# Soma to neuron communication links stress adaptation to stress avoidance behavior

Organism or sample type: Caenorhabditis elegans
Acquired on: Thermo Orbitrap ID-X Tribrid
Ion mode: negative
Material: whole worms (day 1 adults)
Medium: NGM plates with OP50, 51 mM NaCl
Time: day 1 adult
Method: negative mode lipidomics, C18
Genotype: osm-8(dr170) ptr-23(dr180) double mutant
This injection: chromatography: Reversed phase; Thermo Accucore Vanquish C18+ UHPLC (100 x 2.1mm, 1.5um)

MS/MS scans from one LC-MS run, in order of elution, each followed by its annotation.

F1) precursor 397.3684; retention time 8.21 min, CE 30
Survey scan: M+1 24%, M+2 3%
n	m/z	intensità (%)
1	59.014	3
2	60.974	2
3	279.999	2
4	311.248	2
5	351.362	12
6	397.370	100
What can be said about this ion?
Ion formula C25H49O3-; adduct and structure open. (p = 0.98).
Peak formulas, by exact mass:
- 397.370 C25H49O3- precursor
- 351.362 C24H47O- loss of CH2O2
- 59.014 C2H3O2-

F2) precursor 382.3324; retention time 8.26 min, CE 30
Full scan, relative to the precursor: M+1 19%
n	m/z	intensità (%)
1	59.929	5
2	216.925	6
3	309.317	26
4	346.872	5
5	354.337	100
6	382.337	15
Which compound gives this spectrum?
Ion formula C23H44NO3-; adduct and structure open. (p = 0.93).
Peak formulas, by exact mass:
- 382.337 C23H44NO3- precursor
- 354.337 C22H44NO2- loss of CO
- 309.317 C21H41O- loss of C2H3NO2

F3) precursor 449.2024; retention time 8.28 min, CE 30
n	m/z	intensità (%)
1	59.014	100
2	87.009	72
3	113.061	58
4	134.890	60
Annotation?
Ion formula C20H33O11-; adduct and structure open. This ion alone may not settle the call. (p = 0.91).
Peak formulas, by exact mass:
- 113.061 C6H9O2-
- 87.009 C3H3O3-
- 59.014 C2H3O2-

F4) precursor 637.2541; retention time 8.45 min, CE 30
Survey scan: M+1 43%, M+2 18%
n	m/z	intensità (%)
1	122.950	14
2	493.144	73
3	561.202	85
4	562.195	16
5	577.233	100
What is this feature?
Formula only (level 4): ion C31H38FN8O2S2-; adduct uncertain.
Peak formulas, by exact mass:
- 577.233 C29H34FN8S2- loss of C2H4O2
- 562.195 C27H30N8O2S2-•
- 561.202 C28H30FN8S2- loss of C3H8O2
- 493.144 C27H26FN2O2S2-

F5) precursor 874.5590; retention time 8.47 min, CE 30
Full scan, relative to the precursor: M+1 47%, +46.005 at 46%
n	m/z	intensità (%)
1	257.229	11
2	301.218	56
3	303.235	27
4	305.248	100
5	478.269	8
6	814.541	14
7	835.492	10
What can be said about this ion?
phosphatidylcholine; PC 20:3_20:5; C48H80NO8P; [M+HCOO]-.
Peak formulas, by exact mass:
- 305.248 C20H33O2-

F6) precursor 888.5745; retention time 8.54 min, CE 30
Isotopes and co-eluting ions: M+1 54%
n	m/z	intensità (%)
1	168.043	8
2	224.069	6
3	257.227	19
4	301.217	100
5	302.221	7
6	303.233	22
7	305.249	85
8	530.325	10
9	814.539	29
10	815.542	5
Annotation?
phosphatidylcholine; PC 20:3_20:5; C48H80NO8P; [M+CH3COO]-. Chain lengths come from the fragments; sn-positions and double-bond positions are open.
Peak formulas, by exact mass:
- 814.539 C47H77NO8P- loss of C3H6O2
- 530.325 C27H49NO7P-
- 305.249 C20H33O2-
- 303.233 C20H31O2-
- 301.217 C20H29O2-
- 257.227 C19H29-
- 224.069 C7H15NO5P-
- 168.043 C4H11NO4P-

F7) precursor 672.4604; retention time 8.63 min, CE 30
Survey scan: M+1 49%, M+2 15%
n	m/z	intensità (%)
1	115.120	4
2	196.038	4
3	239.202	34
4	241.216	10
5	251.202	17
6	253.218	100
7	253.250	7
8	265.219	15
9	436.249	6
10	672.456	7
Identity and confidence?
Level 3: PE 15:1_16:1 | C36H68NO8P | [M-H]-.
Peak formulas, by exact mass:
- 672.456 C36H67NO8P- precursor
- 253.218 C16H29O2-
- 251.202 C16H27O2-
- 241.216 C15H29O2-
- 239.202 C15H27O2-
- 196.038 C5H11NO5P-

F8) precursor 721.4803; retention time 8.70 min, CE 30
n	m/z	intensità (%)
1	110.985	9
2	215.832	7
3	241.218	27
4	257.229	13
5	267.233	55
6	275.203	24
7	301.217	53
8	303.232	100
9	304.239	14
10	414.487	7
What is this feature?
C41H70O8P-; most likely C41H71O8P as [M-H]-. No structure assigned. (p = 0.95).
Possible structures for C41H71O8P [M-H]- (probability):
- CCC=CCC=CCC=CCC=CCCCCCCC(=O)OC(COC(=O)CCCCCCCC=CCCCCCCC)COP(=O)(O)OC, p=46%
- CCC=CCC=CCC=CCC=CCCCCC(=O)OC(COC(=O)CCCCCCCC=CCCCCCCCC)COP(=O)(O)OCC, p=3%
- something else, p=51%
Peak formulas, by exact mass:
- 303.232 C20H31O2-
- 301.217 C20H29O2-
- 267.233 C17H31O2-
- 241.218 C15H29O2-
- 110.985 CH4O4P-

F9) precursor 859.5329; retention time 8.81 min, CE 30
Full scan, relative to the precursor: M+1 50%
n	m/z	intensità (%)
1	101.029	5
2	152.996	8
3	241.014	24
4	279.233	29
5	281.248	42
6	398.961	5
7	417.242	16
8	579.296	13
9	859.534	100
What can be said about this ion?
Ion formula C45H80O13P-; adduct and structure open. (p = 1.00).
Peak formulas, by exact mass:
- 859.534 C45H80O13P- precursor
- 281.248 C18H33O2-
- 279.233 C18H31O2-
- 152.996 C3H6O5P-

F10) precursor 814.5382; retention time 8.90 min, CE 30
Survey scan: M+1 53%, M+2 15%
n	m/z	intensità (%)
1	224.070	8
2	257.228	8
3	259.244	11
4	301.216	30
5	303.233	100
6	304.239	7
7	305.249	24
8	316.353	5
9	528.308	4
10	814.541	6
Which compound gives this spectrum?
C47H77NO8P-; most likely C47H78NO8P as [M-H]-. No structure assigned. Class: Glycerophospholipids. (p = 0.97).
Possible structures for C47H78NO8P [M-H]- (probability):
- CCC=CCC=CCC=CCC=CCC=CCCCC(=O)OC(COC(=O)CCCCCCC=CCC=CCC=CCCCCC)COP(=O)(O)OCCN(C)C, p=44%
- something else, p=56%
Peak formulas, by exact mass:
- 814.541 C47H77NO8P- precursor
- 528.308 C27H47NO7P-
- 305.249 C20H33O2-
- 303.233 C20H31O2-
- 259.244 C19H31-
- 224.070 C7H15NO5P-

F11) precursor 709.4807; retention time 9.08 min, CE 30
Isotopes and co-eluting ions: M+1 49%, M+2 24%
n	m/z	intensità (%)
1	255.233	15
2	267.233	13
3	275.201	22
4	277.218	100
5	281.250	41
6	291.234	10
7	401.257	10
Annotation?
C40H70O8P-; most likely C40H71O8P as [M-H]-. No structure assigned. (p = 0.97).
Possible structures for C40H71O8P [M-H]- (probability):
- CCC=CCC=CCC=CCCCCCCCC(=O)OC(COC(=O)CCCCCCCC=CCCCCCCCC)COP(=O)(O)OC, p=30%
- CCC=CCC=CCC=CCCCCCCCC(=O)OC(COC(=O)CCCCCCCC=CCCCCCCC)COP(=O)(O)OCC, p=8%
- something else, p=62%
Peak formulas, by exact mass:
- 277.218 C18H29O2-
- 275.201 C18H27O2-
- 267.233 C17H31O2-
- 255.233 C16H31O2-

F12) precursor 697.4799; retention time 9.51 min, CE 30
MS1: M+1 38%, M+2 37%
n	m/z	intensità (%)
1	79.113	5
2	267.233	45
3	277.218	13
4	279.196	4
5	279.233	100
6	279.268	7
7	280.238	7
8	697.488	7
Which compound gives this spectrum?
C39H70O8P-; most likely C39H71O8P as [M-H]-. No structure assigned. (p = 0.99).
Possible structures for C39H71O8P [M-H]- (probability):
- CCCCCC=CCC=CCCCCCCCC(=O)OC(COC(=O)CCCCCCCC=CCCCCCCC)COP(=O)(O)OC, p=44%
- CCC=CCC=CCC=CCCCCCCCCCC(=O)OC(COC(=O)CCCCCCCCCCCCCC)COP(=O)(O)OC, p=7%
- CCCCC=CCC=CCCCCCCCC(=O)OC(COC(=O)CCCCCCCC=CCCCCCCCC)COP(=O)(O)OC, p=4%
- something else, p=45%
Peak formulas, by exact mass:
- 697.488 C39H70O8P- precursor
- 279.268 C19H35O-
- 279.233 C18H31O2-
- 279.196 C17H27O3-
- 277.218 C18H29O2-
- 267.233 C17H31O2-

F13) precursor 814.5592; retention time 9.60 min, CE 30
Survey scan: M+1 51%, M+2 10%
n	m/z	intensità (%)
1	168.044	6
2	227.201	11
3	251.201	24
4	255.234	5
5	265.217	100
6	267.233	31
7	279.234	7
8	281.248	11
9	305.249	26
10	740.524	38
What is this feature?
Fragments are those of a phosphatidylcholine. Mass fits PC 34:3, C42H78NO8P, as [M+CH3COO]-.
Peak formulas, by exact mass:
- 740.524 C41H75NO8P- loss of C3H6O2
- 305.249 C20H33O2-
- 281.248 C18H33O2-
- 267.233 C17H31O2-
- 265.217 C17H29O2-
- 251.201 C16H27O2-
- 227.201 C14H27O2-
- 168.044 C4H11NO4P-

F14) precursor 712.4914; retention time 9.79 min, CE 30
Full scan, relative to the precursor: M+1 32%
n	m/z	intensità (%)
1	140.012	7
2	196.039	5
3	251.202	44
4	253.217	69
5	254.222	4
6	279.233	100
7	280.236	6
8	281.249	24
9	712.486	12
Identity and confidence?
phosphatidylethanolamine; PE 34:3; C39H72NO8P; [M-H]-.
Peak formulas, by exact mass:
- 712.486 C39H71NO8P- precursor
- 281.249 C18H33O2-
- 279.233 C18H31O2-
- 253.217 C16H29O2-
- 251.202 C16H27O2-
- 196.039 C5H11NO5P-
- 140.012 C2H7NO4P-

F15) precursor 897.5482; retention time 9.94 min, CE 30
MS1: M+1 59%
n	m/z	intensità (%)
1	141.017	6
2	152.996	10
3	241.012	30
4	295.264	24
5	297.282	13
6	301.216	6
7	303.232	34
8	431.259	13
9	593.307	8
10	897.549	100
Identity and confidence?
Level 3: PI 19:1_20:4 | C48H83O13P | [M-H]-.
Peak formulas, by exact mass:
- 897.549 C48H82O13P- precursor
- 431.259 C29H35O3-
- 303.232 C20H31O2-
- 301.216 C20H29O2-
- 295.264 C19H35O2-
- 241.012 C6H10O8P-
- 152.996 C3H6O5P-

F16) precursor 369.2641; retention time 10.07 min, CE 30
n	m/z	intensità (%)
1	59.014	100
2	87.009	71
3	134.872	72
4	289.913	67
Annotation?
Ion formula C21H37O5-; adduct and structure open. (p = 0.91).
Peak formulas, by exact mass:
- 87.009 C3H3O3-
- 59.014 C2H3O2-

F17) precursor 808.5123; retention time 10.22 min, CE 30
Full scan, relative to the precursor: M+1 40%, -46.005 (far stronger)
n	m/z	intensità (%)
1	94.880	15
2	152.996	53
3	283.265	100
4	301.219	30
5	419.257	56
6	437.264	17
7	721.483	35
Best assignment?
Ion formula C44H75NO10P-; adduct and structure open. (p = 1.00).
Peak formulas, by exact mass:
- 419.257 C21H40O6P-
- 283.265 C18H35O2-
- 152.996 C3H6O5P-

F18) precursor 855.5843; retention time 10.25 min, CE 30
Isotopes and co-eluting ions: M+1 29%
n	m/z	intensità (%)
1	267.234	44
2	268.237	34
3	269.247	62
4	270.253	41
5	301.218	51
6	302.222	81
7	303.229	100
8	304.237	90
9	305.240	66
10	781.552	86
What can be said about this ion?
Unknown.

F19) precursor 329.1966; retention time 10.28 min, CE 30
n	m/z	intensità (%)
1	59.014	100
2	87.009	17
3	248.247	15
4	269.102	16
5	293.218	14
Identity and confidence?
Ion formula C17H29O6-; adduct and structure open. (p = 0.96).
Peak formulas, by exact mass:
- 87.009 C3H3O3-
- 59.014 C2H3O2-

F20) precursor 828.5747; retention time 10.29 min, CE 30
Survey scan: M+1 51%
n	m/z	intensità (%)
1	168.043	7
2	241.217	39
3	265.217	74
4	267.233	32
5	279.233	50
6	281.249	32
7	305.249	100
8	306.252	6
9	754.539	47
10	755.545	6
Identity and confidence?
[M+CH3COO]- of PC 35:3, C43H80NO8P (rule-based lipid annotation).
Peak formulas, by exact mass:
- 754.539 C42H77NO8P- loss of C3H6O2
- 305.249 C20H33O2-
- 281.249 C18H33O2-
- 279.233 C18H31O2-
- 267.233 C17H31O2-
- 265.217 C17H29O2-
- 241.217 C15H29O2-
- 168.043 C4H11NO4P-
